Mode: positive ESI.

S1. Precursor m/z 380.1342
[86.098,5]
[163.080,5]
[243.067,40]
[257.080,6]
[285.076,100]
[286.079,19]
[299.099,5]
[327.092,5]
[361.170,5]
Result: Peaks explained: 285.076 C16H13O5+, 257.080 C15H13O4+. Composition C18H22NO8+; not identified further. (p = 0.95). tR 192 s.

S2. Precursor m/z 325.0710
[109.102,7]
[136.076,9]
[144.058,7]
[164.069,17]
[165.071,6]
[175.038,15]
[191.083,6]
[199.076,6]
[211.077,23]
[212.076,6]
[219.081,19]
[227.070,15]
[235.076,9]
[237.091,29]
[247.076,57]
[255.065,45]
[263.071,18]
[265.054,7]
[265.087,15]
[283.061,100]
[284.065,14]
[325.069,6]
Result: Fragment formulas: 283.061 C16H11O5+, 263.071 C17H11O3+, 255.065 C15H11O4+, 247.076 C17H11O2+, 237.091 C16H13O2+, 219.081 C16H11O+. Likely formula C18H12O6 ([M+H]+, ion C18H13O6+). (p = 0.76). tR 214 s.

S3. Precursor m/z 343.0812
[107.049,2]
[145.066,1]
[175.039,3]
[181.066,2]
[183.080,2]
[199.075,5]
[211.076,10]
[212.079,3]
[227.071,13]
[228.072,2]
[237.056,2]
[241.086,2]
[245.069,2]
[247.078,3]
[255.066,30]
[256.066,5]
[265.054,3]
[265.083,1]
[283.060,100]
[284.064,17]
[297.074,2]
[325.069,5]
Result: Main product ions: 325.069 C18H13O6+, 283.060 C16H11O5+, 255.066 C15H11O4+, 227.071 C14H11O3+, 211.076 C14H11O2+, 199.075 C13H11O2+. Likely formula C18H14O7 ([M+H]+, ion C18H15O7+). (p = 0.73). tR 215 s.

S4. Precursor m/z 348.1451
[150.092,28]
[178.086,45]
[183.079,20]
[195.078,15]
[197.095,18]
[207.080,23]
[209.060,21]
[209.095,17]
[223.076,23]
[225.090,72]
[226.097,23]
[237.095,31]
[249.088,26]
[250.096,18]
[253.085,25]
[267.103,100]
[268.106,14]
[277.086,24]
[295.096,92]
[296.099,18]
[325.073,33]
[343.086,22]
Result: Main product ions: 295.096 C18H15O4+, 267.103 C17H15O3+. Composition C18H22NO6+; not identified further. (p = 0.93). tR 227 s.

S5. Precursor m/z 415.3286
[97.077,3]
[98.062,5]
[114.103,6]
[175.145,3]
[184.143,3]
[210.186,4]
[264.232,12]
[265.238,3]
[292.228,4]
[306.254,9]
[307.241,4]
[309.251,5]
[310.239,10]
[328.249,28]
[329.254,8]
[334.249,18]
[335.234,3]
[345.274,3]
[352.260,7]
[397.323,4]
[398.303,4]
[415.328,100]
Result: Fragment formulas: 334.249 C19H32N3O2+, 328.249 C18H34NO4+, 264.232 C17H30NO+. C21H43N4O4+ fits the precursor and fragments; [M+H]+ of C21H42N4O4. Structure not assigned. tR 243 s.

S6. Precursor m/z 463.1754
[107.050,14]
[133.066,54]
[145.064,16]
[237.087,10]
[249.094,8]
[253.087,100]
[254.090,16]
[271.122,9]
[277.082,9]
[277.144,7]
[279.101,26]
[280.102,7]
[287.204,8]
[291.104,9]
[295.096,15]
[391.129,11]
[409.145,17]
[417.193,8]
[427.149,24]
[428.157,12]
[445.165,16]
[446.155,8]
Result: Composition C27H27O7+; not identified further. (p = 0.95). tR 268 s.

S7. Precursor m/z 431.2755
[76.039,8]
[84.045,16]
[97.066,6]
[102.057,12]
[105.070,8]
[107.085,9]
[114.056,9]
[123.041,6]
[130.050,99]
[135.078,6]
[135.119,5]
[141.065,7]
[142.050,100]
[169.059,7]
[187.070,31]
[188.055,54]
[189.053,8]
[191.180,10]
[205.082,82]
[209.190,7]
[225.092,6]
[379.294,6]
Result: Fragments: 142.050 C6H8NO3+, 130.050 C5H8NO3+. Likely formula C21H38N2O7 ([M+H]+, ion C21H39N2O7+). Class: Carboxylic acids and derivatives. (p = 0.90). tR 274 s.
Candidates for C21H38N2O7 [M+H]+, with the chance of each: CCCCCCCCCCCC(O)CC(=O)NC(CCC(=O)NCC(=O)O)C(=O)O (in silico) (14%); something else (86%)

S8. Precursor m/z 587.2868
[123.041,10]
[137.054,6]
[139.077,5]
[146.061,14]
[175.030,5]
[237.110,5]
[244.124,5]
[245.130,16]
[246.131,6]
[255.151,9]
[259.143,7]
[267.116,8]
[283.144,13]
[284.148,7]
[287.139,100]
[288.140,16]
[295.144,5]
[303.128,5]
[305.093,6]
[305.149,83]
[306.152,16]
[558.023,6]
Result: Likely formula C33H38N4O6 ([M+H]+, ion C33H39N4O6+). Class: Tetrapyrroles and derivatives. (p = 0.94). tR 299 s.
Candidates for C33H38N4O6 [M+H]+, with the chance of each: CC=C1C(=Cc2[nH]c(C=c3[nH]c(=CC4=NC(=O)C(CC)=C4C)c(C)c3CCC(=O)O)c(CCC(=O)O)c2C)N=C(O)C1C (11%); something else (89%)

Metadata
Species: Ceratotherium simum simum
MS platform: maXis
Study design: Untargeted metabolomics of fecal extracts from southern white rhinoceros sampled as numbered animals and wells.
This injection: material: feces; extract: methanol; method: C18 RP-UHPLC, positive mode, Bruker maXis Impact
Dataset: SD Zoo - TheWilds - Maxis
